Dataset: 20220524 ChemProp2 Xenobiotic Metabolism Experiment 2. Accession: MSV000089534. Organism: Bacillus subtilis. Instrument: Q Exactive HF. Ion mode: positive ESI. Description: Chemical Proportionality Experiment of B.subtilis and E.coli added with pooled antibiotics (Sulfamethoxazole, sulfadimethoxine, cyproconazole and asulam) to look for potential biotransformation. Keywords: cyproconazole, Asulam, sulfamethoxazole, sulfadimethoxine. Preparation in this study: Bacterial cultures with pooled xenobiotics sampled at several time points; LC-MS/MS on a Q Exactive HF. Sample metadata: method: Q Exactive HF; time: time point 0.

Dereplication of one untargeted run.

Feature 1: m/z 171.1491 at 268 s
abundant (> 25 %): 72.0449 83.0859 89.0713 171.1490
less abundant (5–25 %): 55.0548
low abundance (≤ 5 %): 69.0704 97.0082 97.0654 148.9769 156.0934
C9H19N2O+; most likely C9H18N2O as [M+H]+. No structure assigned.
Possible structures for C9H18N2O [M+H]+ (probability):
3-Cyclohexyl-1,1-dimethylurea, CN(C)C(=O)NC1CCCCC1, p=28%
none of these, p=72%
Annotated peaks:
55.0548 C4H7+
69.0704 C5H9+
72.0449 C3H6NO+ loss of C6H13N
83.0859 C6H11+ loss of C3H8N2O
89.0713 C3H9N2O+ loss of C6H10
171.1490 C9H19N2O+ (precursor)

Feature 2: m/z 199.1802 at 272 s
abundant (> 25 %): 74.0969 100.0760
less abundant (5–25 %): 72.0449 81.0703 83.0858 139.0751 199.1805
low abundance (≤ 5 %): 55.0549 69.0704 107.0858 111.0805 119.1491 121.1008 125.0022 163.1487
C11H23N2O+; most likely C11H22N2O as [M+H]+. No structure assigned.
Possible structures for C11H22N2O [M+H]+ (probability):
3-cyclohexyl-1,1-diethylurea, CCN(CC)C(=O)NC1CCCCC1, p=20%
none of these, p=80%
Annotated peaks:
72.0449 C3H6NO+
74.0969 C4H12N+
81.0703 C6H9+
83.0858 C6H11+
100.0760 C5H10NO+ loss of C6H13N
199.1805 C11H23N2O+ (precursor)

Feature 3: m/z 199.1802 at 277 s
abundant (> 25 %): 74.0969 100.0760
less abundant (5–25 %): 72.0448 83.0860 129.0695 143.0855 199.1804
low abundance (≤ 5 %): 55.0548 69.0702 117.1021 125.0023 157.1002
C11H23N2O+; most likely C11H22N2O as [M+H]+. No structure assigned.
Possible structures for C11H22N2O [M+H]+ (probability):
3-cyclohexyl-1,1-diethylurea, CCN(CC)C(=O)NC1CCCCC1, p=20%
none of these, p=80%
Annotated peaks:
72.0448 C3H6NO+
74.0969 C4H12N+
83.0860 C6H11+
100.0760 C5H10NO+ loss of C6H13N
199.1804 C11H23N2O+ (precursor)

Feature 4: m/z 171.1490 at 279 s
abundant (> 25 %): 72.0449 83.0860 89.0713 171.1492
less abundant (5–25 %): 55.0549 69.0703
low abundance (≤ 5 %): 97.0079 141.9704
C9H19N2O+; most likely C9H18N2O as [M+H]+. No structure assigned.
Possible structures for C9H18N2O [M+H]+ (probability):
3-Cyclohexyl-1,1-dimethylurea, CN(C)C(=O)NC1CCCCC1, p=28%
none of these, p=72%
Annotated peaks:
55.0549 C4H7+
69.0703 C5H9+
72.0449 C3H6NO+ loss of C6H13N
83.0860 C6H11+ loss of C3H8N2O
89.0713 C3H9N2O+ loss of C6H10
171.1492 C9H19N2O+ (precursor)

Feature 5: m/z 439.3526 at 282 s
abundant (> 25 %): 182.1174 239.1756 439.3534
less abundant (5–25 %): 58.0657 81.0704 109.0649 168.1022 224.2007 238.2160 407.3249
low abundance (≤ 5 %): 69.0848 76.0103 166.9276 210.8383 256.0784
Best ion formula, uncertain: C25H47N2O4+.
Annotated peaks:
58.0657 C3H8N+
81.0704 C6H9+
109.0649 C7H9O+
168.1022 C9H14NO2+
182.1174 C10H16NO2+
224.2007 C14H26NO+
238.2160 C15H28NO+
239.1756 C13H23N2O2+
439.3534 C25H47N2O4+ (precursor)

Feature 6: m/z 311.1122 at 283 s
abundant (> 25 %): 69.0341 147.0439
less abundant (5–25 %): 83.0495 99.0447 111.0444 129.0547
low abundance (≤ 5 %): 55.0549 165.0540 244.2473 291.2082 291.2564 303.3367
The ion is C15H19O7+.
Annotated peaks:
55.0549 C4H7+
69.0341 C4H5O+
83.0495 C5H7O+
99.0447 C5H7O2+
111.0444 C6H7O2+
129.0547 C6H9O3+
147.0439 C9H7O2+
165.0540 C9H9O3+

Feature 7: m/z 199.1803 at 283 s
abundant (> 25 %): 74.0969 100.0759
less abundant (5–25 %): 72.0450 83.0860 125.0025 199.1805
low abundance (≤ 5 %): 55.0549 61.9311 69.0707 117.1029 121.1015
C11H23N2O+; most likely C11H22N2O as [M+H]+. No structure assigned.
Possible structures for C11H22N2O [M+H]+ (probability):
3-cyclohexyl-1,1-diethylurea, CCN(CC)C(=O)NC1CCCCC1, p=20%
none of these, p=80%
Annotated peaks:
72.0450 C3H6NO+
74.0969 C4H12N+
83.0860 C6H11+
100.0759 C5H10NO+ loss of C6H13N
199.1805 C11H23N2O+ (precursor)

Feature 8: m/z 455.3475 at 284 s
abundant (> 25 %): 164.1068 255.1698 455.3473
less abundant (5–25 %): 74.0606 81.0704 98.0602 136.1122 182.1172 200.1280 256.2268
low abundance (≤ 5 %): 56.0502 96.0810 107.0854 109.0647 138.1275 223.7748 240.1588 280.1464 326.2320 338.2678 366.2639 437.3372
The ion is C25H47N2O5+.
Annotated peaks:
56.0502 C3H6N+
74.0606 C3H8NO+
81.0704 C6H9+
96.0810 C6H10N+
98.0602 C5H8NO+
107.0854 C8H11+
136.1122 C9H14N+
138.1275 C9H16N+
164.1068 C10H14NO+
182.1172 C10H16NO2+
200.1280 C10H18NO3+
240.1588 C13H22NO3+
255.1698 C13H23N2O3+
256.2268 C15H30NO2+
326.2320 C18H32NO4+
437.3372 C25H45N2O4+ loss of H2O
455.3473 C25H47N2O5+ (precursor)

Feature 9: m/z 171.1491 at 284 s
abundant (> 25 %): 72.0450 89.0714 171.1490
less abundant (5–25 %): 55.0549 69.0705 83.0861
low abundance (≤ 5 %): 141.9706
C9H19N2O+; most likely C9H18N2O as [M+H]+. No structure assigned.
Possible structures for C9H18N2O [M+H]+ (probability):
3-Cyclohexyl-1,1-dimethylurea, CN(C)C(=O)NC1CCCCC1, p=28%
none of these, p=72%
Annotated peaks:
55.0549 C4H7+
69.0705 C5H9+
72.0450 C3H6NO+ loss of C6H13N
83.0861 C6H11+ loss of C3H8N2O
89.0714 C3H9N2O+ loss of C6H10
171.1490 C9H19N2O+ (precursor)

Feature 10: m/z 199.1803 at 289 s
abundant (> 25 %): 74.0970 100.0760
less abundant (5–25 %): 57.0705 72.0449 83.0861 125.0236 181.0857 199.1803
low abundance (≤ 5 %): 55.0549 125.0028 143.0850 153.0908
C11H23N2O+; most likely C11H22N2O as [M+H]+. No structure assigned.
Possible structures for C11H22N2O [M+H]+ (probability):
3-cyclohexyl-1,1-diethylurea, CCN(CC)C(=O)NC1CCCCC1, p=20%
none of these, p=80%
Annotated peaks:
57.0705 C4H9+
72.0449 C3H6NO+
74.0970 C4H12N+
83.0861 C6H11+
100.0760 C5H10NO+ loss of C6H13N
199.1803 C11H23N2O+ (precursor)

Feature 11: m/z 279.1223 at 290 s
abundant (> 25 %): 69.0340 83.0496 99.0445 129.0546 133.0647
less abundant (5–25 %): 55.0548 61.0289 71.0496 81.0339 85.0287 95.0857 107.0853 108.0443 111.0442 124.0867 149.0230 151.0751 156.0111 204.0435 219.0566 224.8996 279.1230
The ion is C15H19O5+.
Annotated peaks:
55.0548 C4H7+
61.0289 C2H5O2+
69.0340 C4H5O+
71.0496 C4H7O+
81.0339 C5H5O+
83.0496 C5H7O+
85.0287 C4H5O2+
95.0857 C7H11+
99.0445 C5H7O2+
107.0853 C8H11+
111.0442 C6H7O2+
129.0546 C6H9O3+
133.0647 C9H9O+
149.0230 C8H5O3+
151.0751 C9H11O2+
279.1230 C15H19O5+ (precursor)

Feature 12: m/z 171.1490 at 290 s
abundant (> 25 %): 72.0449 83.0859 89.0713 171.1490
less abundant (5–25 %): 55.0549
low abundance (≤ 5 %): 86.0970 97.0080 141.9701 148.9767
C9H19N2O+; most likely C9H18N2O as [M+H]+. No structure assigned.
Possible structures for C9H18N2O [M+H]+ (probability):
3-Cyclohexyl-1,1-dimethylurea, CN(C)C(=O)NC1CCCCC1, p=28%
none of these, p=72%
Annotated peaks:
55.0549 C4H7+
72.0449 C3H6NO+ loss of C6H13N
83.0859 C6H11+ loss of C3H8N2O
89.0713 C3H9N2O+ loss of C6H10
171.1490 C9H19N2O+ (precursor)

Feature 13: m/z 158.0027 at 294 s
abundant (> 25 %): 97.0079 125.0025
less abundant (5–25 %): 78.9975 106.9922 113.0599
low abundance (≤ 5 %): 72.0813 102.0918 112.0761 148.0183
No annotation.

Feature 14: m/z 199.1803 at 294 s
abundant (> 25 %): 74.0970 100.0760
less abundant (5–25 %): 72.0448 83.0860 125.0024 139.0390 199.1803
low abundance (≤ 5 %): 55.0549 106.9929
C11H23N2O+; most likely C11H22N2O as [M+H]+. No structure assigned.
Possible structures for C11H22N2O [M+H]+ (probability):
3-cyclohexyl-1,1-diethylurea, CCN(CC)C(=O)NC1CCCCC1, p=20%
none of these, p=80%
Annotated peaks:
72.0448 C3H6NO+
74.0970 C4H12N+
83.0860 C6H11+
100.0760 C5H10NO+ loss of C6H13N
199.1803 C11H23N2O+ (precursor)

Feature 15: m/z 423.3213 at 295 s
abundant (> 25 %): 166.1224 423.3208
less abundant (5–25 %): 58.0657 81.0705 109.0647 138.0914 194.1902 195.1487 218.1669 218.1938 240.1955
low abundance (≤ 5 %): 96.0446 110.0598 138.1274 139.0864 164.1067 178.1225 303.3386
The ion is C24H43N2O4+.
Annotated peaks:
58.0657 C3H8N+
81.0705 C6H9+
109.0647 C7H9O+
110.0598 C6H8NO+
138.0914 C8H12NO+
139.0864 C7H11N2O+
166.1224 C10H16NO+
194.1902 C13H24N+
195.1487 C11H19N2O+
218.1669 C15H22O+•
240.1955 C14H26NO2+
423.3208 C24H43N2O4+ (precursor)

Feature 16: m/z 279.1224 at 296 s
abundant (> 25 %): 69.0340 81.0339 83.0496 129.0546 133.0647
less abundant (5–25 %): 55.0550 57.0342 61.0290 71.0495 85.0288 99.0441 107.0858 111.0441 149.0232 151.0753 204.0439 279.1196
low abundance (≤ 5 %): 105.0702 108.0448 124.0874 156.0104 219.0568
The ion is C15H19O5+.
Annotated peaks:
55.0550 C4H7+
57.0342 C3H5O+
61.0290 C2H5O2+
69.0340 C4H5O+
71.0495 C4H7O+
81.0339 C5H5O+
83.0496 C5H7O+
85.0288 C4H5O2+
99.0441 C5H7O2+
107.0858 C8H11+
111.0441 C6H7O2+
129.0546 C6H9O3+
133.0647 C9H9O+
149.0232 C8H5O3+
151.0753 C9H11O2+
279.1196 C15H19O5+ (precursor)

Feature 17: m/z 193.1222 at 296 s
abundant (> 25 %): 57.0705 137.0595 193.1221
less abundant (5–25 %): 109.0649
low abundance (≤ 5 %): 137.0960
C12H17O2+; most likely C12H16O2 as [M+H]+. No structure assigned.
Possible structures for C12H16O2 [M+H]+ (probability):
3-tert-butyl-4-methoxybenzaldehyde, COc1ccc(C=O)cc1C(C)(C)C, p=10%
5-tert-butyl-2-methoxybenzaldehyde, COc1ccc(C(C)(C)C)cc1C=O, p=5%
none of these, p=85%
Annotated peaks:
57.0705 C4H9+
109.0649 C7H9O+ loss of C5H8O
137.0595 C8H9O2+ loss of C4H8
193.1221 C12H17O2+ (precursor)

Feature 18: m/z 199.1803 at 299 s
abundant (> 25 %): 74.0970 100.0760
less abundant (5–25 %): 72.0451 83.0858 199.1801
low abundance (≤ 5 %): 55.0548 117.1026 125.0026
C11H23N2O+; most likely C11H22N2O as [M+H]+. No structure assigned.
Possible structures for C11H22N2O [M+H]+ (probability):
3-cyclohexyl-1,1-diethylurea, CCN(CC)C(=O)NC1CCCCC1, p=20%
none of these, p=80%
Annotated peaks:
72.0451 C3H6NO+
74.0970 C4H12N+
83.0858 C6H11+
100.0760 C5H10NO+ loss of C6H13N
199.1801 C11H23N2O+ (precursor)

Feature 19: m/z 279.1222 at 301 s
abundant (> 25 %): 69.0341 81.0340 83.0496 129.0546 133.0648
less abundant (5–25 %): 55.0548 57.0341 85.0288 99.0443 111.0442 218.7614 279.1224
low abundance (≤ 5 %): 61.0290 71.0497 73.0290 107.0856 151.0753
The ion is C15H19O5+.
Annotated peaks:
55.0548 C4H7+
57.0341 C3H5O+
61.0290 C2H5O2+
69.0341 C4H5O+
71.0497 C4H7O+
73.0290 C3H5O2+
81.0340 C5H5O+
83.0496 C5H7O+
85.0288 C4H5O2+
99.0443 C5H7O2+
107.0856 C8H11+
111.0442 C6H7O2+
129.0546 C6H9O3+
133.0648 C9H9O+
151.0753 C9H11O2+
279.1224 C15H19O5+ (precursor)

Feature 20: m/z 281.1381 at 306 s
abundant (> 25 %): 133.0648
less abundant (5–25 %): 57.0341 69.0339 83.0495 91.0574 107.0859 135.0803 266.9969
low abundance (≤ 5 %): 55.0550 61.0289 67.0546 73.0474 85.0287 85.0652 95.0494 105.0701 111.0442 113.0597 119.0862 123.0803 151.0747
The ion is C15H21O5+.
Annotated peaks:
57.0341 C3H5O+
61.0289 C2H5O2+
69.0339 C4H5O+
83.0495 C5H7O+
107.0859 C8H11+
133.0648 C9H9O+
135.0803 C9H11O+

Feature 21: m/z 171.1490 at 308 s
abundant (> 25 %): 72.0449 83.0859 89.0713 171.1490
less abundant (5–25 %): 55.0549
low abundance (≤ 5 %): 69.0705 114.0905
C9H19N2O+; most likely C9H18N2O as [M+H]+. No structure assigned.
Possible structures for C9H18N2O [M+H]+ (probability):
3-Cyclohexyl-1,1-dimethylurea, CN(C)C(=O)NC1CCCCC1, p=28%
none of these, p=72%
Annotated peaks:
55.0549 C4H7+
72.0449 C3H6NO+ loss of C6H13N
83.0859 C6H11+ loss of C3H8N2O
89.0713 C3H9N2O+ loss of C6H10
171.1490 C9H19N2O+ (precursor)

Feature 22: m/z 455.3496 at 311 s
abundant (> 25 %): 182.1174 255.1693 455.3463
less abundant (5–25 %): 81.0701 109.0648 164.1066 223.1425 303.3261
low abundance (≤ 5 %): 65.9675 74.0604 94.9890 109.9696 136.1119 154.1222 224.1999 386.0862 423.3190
The ion is C25H47N2O5+.
Annotated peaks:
74.0604 C3H8NO+
81.0701 C6H9+
109.0648 C7H9O+
164.1066 C10H14NO+
182.1174 C10H16NO2+
455.3463 C25H47N2O5+ (precursor)

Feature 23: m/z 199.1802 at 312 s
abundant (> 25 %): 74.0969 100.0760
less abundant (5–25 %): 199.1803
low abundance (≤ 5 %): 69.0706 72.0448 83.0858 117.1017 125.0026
C11H23N2O+; most likely C11H22N2O as [M+H]+. No structure assigned. Class: Organic carbonic acids and derivatives.
Possible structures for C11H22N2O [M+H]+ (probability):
3-cyclohexyl-1,1-diethylurea, CCN(CC)C(=O)NC1CCCCC1, p=20%
none of these, p=80%
Annotated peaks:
72.0448 C3H6NO+
74.0969 C4H12N+
83.0858 C6H11+
100.0760 C5H10NO+ loss of C6H13N
199.1803 C11H23N2O+ (precursor)

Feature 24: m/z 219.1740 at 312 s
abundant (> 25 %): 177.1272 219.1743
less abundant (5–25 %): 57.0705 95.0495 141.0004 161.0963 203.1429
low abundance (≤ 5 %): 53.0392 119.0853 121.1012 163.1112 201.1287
C15H23O+; most likely C15H22O as [M+H]+. No structure assigned.
Annotated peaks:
57.0705 C4H9+
95.0495 C6H7O+
161.0963 C11H13O+ loss of C4H10
177.1272 C12H17O+ loss of C3H6
203.1429 C14H19O+ loss of CH4
219.1743 C15H23O+ (precursor)

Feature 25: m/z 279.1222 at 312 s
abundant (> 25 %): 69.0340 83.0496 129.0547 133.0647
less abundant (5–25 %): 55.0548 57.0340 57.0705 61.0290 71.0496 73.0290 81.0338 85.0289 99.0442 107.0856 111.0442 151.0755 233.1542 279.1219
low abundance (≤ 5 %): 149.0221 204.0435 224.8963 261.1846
The ion is C15H19O5+.
Annotated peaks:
55.0548 C4H7+
57.0340 C3H5O+
57.0705 C4H9+
61.0290 C2H5O2+
69.0340 C4H5O+
71.0496 C4H7O+
73.0290 C3H5O2+
81.0338 C5H5O+
83.0496 C5H7O+
85.0289 C4H5O2+
99.0442 C5H7O2+
107.0856 C8H11+
111.0442 C6H7O2+
129.0547 C6H9O3+
133.0647 C9H9O+
151.0755 C9H11O2+
279.1219 C15H19O5+ (precursor)
